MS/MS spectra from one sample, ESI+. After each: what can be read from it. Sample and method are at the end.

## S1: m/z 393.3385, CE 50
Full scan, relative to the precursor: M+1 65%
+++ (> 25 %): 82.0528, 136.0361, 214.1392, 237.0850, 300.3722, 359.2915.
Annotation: No confident match or formula. Retention time: 8.2 min.

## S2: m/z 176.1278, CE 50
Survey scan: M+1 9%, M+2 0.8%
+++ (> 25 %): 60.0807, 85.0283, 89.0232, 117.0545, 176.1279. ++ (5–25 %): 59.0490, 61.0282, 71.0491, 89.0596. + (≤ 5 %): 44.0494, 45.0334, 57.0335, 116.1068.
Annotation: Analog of Carnitine (C[N+](C)(C)CC(O)CC(=O)[O-]); mass difference +14.0157, +CH2. Likely C8H17NO3, observed as [M+H]+. The link is tentative. Retention time: 8.1 min.
Peak assignments: m/z 57.0335 C3H5O+ loss of C5H13NO2; m/z 60.0807 C3H10N+ loss of C5H8O3; m/z 61.0282 C2H5O2+ loss of C6H13NO; m/z 71.0491 C4H7O+ loss of C4H11NO2; m/z 85.0283 C4H5O2+ loss of C4H13NO; m/z 116.1068 C6H14NO+ loss of C2H4O2; m/z 117.0545 C5H9O3+ loss of C3H9N; m/z 176.1279 precursor

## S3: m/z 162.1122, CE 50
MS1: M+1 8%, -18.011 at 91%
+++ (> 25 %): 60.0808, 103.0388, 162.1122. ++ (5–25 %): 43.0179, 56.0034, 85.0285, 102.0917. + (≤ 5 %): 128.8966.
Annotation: The ion is C7H16NO3+. Class: Organonitrogen compounds. Confidence 1.00. Retention time: 8.2 min.
Peak assignments: m/z 43.0179 C2H3O+ loss of C5H13NO2; m/z 60.0808 C3H10N+ loss of C4H6O3; m/z 85.0285 C4H5O2+ loss of C3H11NO; m/z 102.0917 C5H12NO+ loss of C2H4O2; m/z 103.0388 C4H7O3+ loss of C3H9N; m/z 162.1122 precursor

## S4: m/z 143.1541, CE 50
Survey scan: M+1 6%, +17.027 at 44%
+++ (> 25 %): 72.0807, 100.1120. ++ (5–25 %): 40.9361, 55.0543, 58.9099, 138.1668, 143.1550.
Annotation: The ion is C8H19N2+. Confidence 1.00. Retention time: 8.2 min.
Peak assignments: m/z 55.0543 C4H7+ loss of C4H12N2; m/z 72.0807 C4H10N+ loss of C4H9N; m/z 100.1120 C6H14N+ loss of C2H5N; m/z 143.1550 precursor

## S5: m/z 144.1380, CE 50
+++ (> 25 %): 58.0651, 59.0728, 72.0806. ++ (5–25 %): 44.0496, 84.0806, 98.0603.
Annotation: The ion is C8H18NO+. Confidence 1.00. Retention time: 8.2 min.
Structure candidates for C8H18NO [M]+, most likely first: Butyro-betaine, CCCC(=O)C[N+](C)(C)C, p=7%; CC(=O)C(C)C[N+](C)(C)C (in silico), p=3%; CCC(=O)C(C)[N+](C)(C)C (in silico), p=3%; something else, p=87%
Peak assignments: m/z 44.0496 C2H6N+ loss of C6H12O; m/z 58.0651 C3H8N+ loss of C5H10O; m/z 72.0806 C4H10N+ loss of C4H8O; m/z 84.0806 C5H10N+ loss of C3H8O

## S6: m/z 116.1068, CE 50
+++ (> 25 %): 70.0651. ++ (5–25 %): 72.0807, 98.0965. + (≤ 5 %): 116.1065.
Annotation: The ion is C6H14NO+. Confidence 1.00. Retention time: 8.2 min.
Peak assignments: m/z 70.0651 C4H8N+ loss of C2H6O; m/z 72.0807 C4H10N+ loss of C2H4O; m/z 98.0965 C6H12N+ loss of H2O; m/z 116.1065 precursor

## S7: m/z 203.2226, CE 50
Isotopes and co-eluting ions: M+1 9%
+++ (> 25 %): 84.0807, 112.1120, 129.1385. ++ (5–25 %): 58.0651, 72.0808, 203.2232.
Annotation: Putatively Spermine (C10H26N4, [M+H]+): N(CCCN)CCCCNCCCN. (Organic nitrogen compounds / Organonitrogen compounds). Retention time: 8.2 min.
Peak assignments: m/z 58.0651 C3H8N+ loss of C7H19N3; m/z 72.0808 C4H10N+ loss of C6H17N3; m/z 84.0807 C5H10N+ loss of C5H17N3; m/z 129.1385 C7H17N2+ from *CCCCNCCCN; m/z 203.2232 precursor

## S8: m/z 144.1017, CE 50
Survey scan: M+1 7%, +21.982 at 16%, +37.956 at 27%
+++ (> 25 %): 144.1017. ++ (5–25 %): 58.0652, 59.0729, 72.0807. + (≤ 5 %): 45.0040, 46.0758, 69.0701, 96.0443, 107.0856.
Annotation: The ion is C7H14NO2+. Confidence 1.00. Retention time: 8.2 min.
Peak assignments: m/z 58.0652 C3H8N+ loss of C4H6O2; m/z 69.0701 C5H9+ loss of C2H5NO2; m/z 72.0807 C4H10N+ loss of C3H4O2; m/z 96.0443 C5H6NO+ loss of C2H8O; m/z 144.1017 precursor

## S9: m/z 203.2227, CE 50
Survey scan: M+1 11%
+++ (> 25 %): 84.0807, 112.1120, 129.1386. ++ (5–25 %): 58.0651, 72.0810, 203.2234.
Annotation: Putatively Spermine (C10H26N4, [M+H]+): NCCCNCCCCNCCCN. (Organic nitrogen compounds > Organonitrogen compounds). Retention time: 8.2 min.
Peak assignments: m/z 58.0651 C3H8N+ loss of C7H19N3; m/z 72.0810 C4H10N+ loss of C6H17N3; m/z 84.0807 C5H10N+ loss of C5H17N3; m/z 129.1386 C7H17N2+ from *CCCCNCCCN; m/z 203.2234 precursor

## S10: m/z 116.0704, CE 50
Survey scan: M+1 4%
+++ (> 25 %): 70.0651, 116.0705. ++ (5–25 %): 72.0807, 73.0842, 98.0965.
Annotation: Proline, O=C(O)C1CCCN1; C5H9NO2, [M+H]+. No standard was run. Class: Carboxylic acids and derivatives. Confidence 0.96. Retention time: 8.2 min.
Structure candidates for C5H9NO2 [M+H]+, most likely first: Proline, O=C(O)C1CCCN1, p=96%; something else, p=4%
Peak assignments: m/z 70.0651 C4H8N+ pyrrolinium (proline/pyrrolidine immonium); m/z 72.0807 C4H10N+ loss of CO2; m/z 116.0705 precursor

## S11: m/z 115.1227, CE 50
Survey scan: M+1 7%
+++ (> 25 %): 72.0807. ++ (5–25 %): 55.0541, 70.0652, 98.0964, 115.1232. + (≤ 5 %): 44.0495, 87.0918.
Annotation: Ion C6H15N2+, likely [M+H]+ of C6H14N2; structure open. Confidence 0.74. Retention time: 8.2 min.
Structure candidates for C6H14N2 [M+H]+, most likely first: 2,4,5-trimethylimidazolidine, CC1NC(C)C(C)N1, p=5%; 2-methyl-1,3-diazepane, CC1NCCCCN1, p=4%; N'-ethenylbutane-1,4-diamine, C=CNCCCCN, p=4%; 2-(aziridin-1-yl)-2-methylpropan-1-amine, CC(C)(CN)N1CC1, p=3%; something else, p=84%
Peak assignments: m/z 55.0541 C4H7+ loss of C2H8N2; m/z 70.0652 C4H8N+ loss of C2H7N; m/z 72.0807 C4H10N+ loss of C2H5N; m/z 98.0964 C6H12N+ loss of NH3; m/z 115.1232 precursor

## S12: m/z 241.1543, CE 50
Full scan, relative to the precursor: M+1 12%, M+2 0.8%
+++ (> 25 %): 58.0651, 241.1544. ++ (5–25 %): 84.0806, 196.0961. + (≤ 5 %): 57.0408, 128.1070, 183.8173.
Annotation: The ion is C12H21N2O3+. Class: Carboxylic acids and derivatives. Confidence 1.00. Retention time: 8.2 min.
Structure candidates, most likely first: N,N-dimethyl-prolyl-proline, C[N+]1(C)CCCC1C(=O)N1CCCC1C(=O)O as [M]+, p=30%; CN(C)CCC=CC(=O)N1CCCC1C(=O)O as [M+H]+ (in silico), p=3%; something else, p=67%
Peak assignments: m/z 58.0651 C3H8N+ loss of C9H13NO3; m/z 84.0806 C5H10N+ loss of C7H11NO3; m/z 128.1070 C7H14NO+ loss of C5H7NO2; m/z 196.0961 C10H14NO3+ loss of C2H7N; m/z 241.1544 precursor

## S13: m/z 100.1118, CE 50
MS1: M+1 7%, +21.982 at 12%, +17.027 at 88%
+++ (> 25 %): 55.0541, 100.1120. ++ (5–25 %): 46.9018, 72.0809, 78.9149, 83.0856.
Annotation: The ion is C6H14N+. Class: Organonitrogen compounds. Confidence 1.00. Retention time: 8.2 min.
Peak assignments: m/z 55.0541 C4H7+ loss of C2H7N; m/z 72.0809 C4H10N+ loss of C2H4; m/z 83.0856 C6H11+ loss of NH3; m/z 100.1120 precursor

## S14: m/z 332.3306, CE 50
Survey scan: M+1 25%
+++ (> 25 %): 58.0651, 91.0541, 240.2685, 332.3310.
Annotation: [M]+ of C23H42N: Benzyl-dimethyl-tetradecylammonium, CCCCCCCCCCCCCC[N+](C)(C)Cc1ccccc1, or an isomer much like it. Class: Benzene and substituted derivatives. Confidence 0.97. Retention time: 8.2 min.
Structure candidates for C23H42N [M]+, most likely first: Benzyl-dimethyl-tetradecylammonium, CCCCCCCCCCCCCC[N+](C)(C)Cc1ccccc1, p=97%; something else, p=3%
Peak assignments: m/z 58.0651 C3H8N+; m/z 91.0541 C7H7+; m/z 240.2685 C16H34N+ loss of C7H8; m/z 332.3310 precursor

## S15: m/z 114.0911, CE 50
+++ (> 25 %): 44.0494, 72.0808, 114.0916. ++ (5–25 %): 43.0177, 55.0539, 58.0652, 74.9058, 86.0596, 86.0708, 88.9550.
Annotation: The ion is C6H12NO+. Confidence 0.97. Retention time: 8.2 min.
Peak assignments: m/z 43.0177 C2H3O+ loss of C4H9N; m/z 44.0494 C2H6N+ loss of C4H6O; m/z 55.0539 C4H7+ loss of C2H5NO; m/z 58.0652 C3H8N+ loss of C3H4O; m/z 72.0808 C4H10N+ loss of C2H2O; m/z 86.0596 C4H8NO+ loss of C2H4; m/z 114.0916 precursor

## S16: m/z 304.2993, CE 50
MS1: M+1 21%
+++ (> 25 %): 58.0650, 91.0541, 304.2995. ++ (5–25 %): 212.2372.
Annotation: The ion is C21H38N+. Class: Benzene and substituted derivatives. Confidence 1.00. Retention time: 8.1 min.
Peak assignments: m/z 58.0650 C3H8N+; m/z 91.0541 C7H7+; m/z 212.2372 C14H30N+ loss of C7H8; m/z 304.2995 precursor

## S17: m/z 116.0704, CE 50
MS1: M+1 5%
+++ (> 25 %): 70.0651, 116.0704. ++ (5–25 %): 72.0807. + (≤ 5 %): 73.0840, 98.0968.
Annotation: Proline, O=C(O)C1CCCN1; C5H9NO2, [M+H]+. No standard was run. Class: Carboxylic acids and derivatives. Confidence 0.96. Retention time: 8.2 min.
Structure candidates for C5H9NO2 [M+H]+, most likely first: Proline, O=C(O)C1CCCN1, p=96%; something else, p=4%
Peak assignments: m/z 70.0651 C4H8N+ pyrrolinium (proline/pyrrolidine immonium); m/z 72.0807 C4H10N+ loss of CO2; m/z 116.0704 precursor

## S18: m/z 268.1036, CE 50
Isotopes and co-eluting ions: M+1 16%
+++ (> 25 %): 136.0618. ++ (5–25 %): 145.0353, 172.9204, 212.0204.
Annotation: The ion is C10H14N5O4+. Confidence 0.93. Retention time: 8.2 min.
Structure candidates for C10H13N5O4 [M+H]+, most likely first: 2-(hydroxymethyl)-5-(2-imino-1H-purin-9-yl)oxolane-3,4-diol, N=c1nc2c(c[nH]1)ncn2C1OC(CO)C(O)C1O, p=15%; Adenosine, Nc1ncnc2c1ncn2C1OC(CO)C(O)C1O, p=6%; 2-(6-aminopurin-9-yl)oxane-3,4,5-triol, Nc1ncnc2c1ncn2C1OCC(O)C(O)C1O, p=4%; something else, p=75%
Peak assignments: m/z 136.0618 C5H6N5+ loss of C5H8O4

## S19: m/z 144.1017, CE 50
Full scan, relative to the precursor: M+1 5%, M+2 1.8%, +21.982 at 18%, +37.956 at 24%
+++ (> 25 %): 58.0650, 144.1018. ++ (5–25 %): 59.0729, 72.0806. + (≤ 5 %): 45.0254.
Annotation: The ion is C7H14NO2+. Confidence 1.00. Retention time: 8.1 min.
Structure candidates, most likely first: trimethyl-(2-oxooxolan-3-yl)azanium, C[N+](C)(C)C1CCOC1=O as [M]+, p=10%; homoserine betaine, C[N+](C)(C)C(CCO)C(=O)[O-] as [M+H-H2O]+, p=10%; (2-ethenoxy-2-oxoethyl)-trimethylazanium, C=COC(=O)C[N+](C)(C)C as [M]+, p=6%; something else, p=74%
Peak assignments: m/z 58.0650 C3H8N+ loss of C4H6O2; m/z 72.0806 C4H10N+ loss of C3H4O2; m/z 144.1018 precursor

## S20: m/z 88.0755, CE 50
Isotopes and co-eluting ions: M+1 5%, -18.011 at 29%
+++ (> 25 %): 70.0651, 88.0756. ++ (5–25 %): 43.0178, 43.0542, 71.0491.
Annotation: Ion C4H10NO+, likely [M+H]+ of C4H9NO; structure open. Confidence 0.93. Retention time: 8.2 min.
Peak assignments: m/z 43.0178 C2H3O+ loss of C2H7N; m/z 43.0542 C3H7+ loss of CH3NO; m/z 70.0651 C4H8N+ loss of H2O; m/z 71.0491 C4H7O+ loss of NH3; m/z 88.0756 precursor

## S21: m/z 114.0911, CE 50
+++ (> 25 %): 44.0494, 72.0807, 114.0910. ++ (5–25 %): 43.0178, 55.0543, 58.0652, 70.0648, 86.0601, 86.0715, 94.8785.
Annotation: The ion is C6H12NO+. Confidence 0.97. Retention time: 8.1 min.
Peak assignments: m/z 43.0178 C2H3O+ loss of C4H9N; m/z 44.0494 C2H6N+ loss of C4H6O; m/z 55.0543 C4H7+ loss of C2H5NO; m/z 58.0652 C3H8N+ loss of C3H4O; m/z 70.0648 C4H8N+ loss of C2H4O; m/z 72.0807 C4H10N+ loss of C2H2O; m/z 86.0601 C4H8NO+ loss of C2H4; m/z 114.0910 precursor

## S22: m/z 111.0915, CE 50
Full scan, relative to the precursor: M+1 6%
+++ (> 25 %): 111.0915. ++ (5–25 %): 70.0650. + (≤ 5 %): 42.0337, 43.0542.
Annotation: The ion is C6H11N2+. Confidence 0.99. Retention time: 8.2 min.
Peak assignments: m/z 42.0337 C2H4N+ loss of C4H7N; m/z 70.0650 C4H8N+ loss of C2H3N; m/z 111.0915 precursor

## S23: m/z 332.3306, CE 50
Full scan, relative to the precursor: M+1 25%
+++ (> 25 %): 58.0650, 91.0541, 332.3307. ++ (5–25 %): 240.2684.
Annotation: [M]+ of C23H42N: Benzyl-dimethyl-tetradecylammonium, CCCCCCCCCCCCCC[N+](C)(C)Cc1ccccc1, or an isomer much like it. Class: Benzene and substituted derivatives. Confidence 0.97. Retention time: 8.1 min.
Structure candidates for C23H42N [M]+, most likely first: Benzyl-dimethyl-tetradecylammonium, CCCCCCCCCCCCCC[N+](C)(C)Cc1ccccc1, p=97%; something else, p=3%
Peak assignments: m/z 58.0650 C3H8N+; m/z 91.0541 C7H7+; m/z 240.2684 C16H34N+ loss of C7H8; m/z 332.3307 precursor

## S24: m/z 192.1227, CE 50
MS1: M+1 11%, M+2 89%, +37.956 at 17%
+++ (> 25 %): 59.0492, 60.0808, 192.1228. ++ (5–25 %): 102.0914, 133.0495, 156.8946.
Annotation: The ion is C8H18NO4+. Confidence 1.00. Retention time: 8.2 min.
Peak assignments: m/z 59.0492 C3H7O+ loss of C5H11NO3; m/z 60.0808 C3H10N+ loss of C5H8O4; m/z 102.0914 C5H12NO+ loss of C3H6O3; m/z 133.0495 C5H9O4+ loss of C3H9N; m/z 192.1228 precursor

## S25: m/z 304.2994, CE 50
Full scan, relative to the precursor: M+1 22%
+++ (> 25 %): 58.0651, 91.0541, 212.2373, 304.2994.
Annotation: The ion is C21H38N+. Class: Benzene and substituted derivatives. Confidence 1.00. Retention time: 8.2 min.
Peak assignments: m/z 58.0651 C3H8N+; m/z 91.0541 C7H7+; m/z 212.2373 C14H30N+ loss of C7H8; m/z 304.2994 precursor

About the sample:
Species: Homo sapiens (uninfected)
MS platform: Thermo Orbitrap Exploris 240
Run details: time: 8 h; material: red blood cells; treatment: vehicle (DMSO); health: uninfected; chromatography: HILIC; Atlantis Premier BEH Z-HILIC (100 x 2.1mm, 1.7um)
Project: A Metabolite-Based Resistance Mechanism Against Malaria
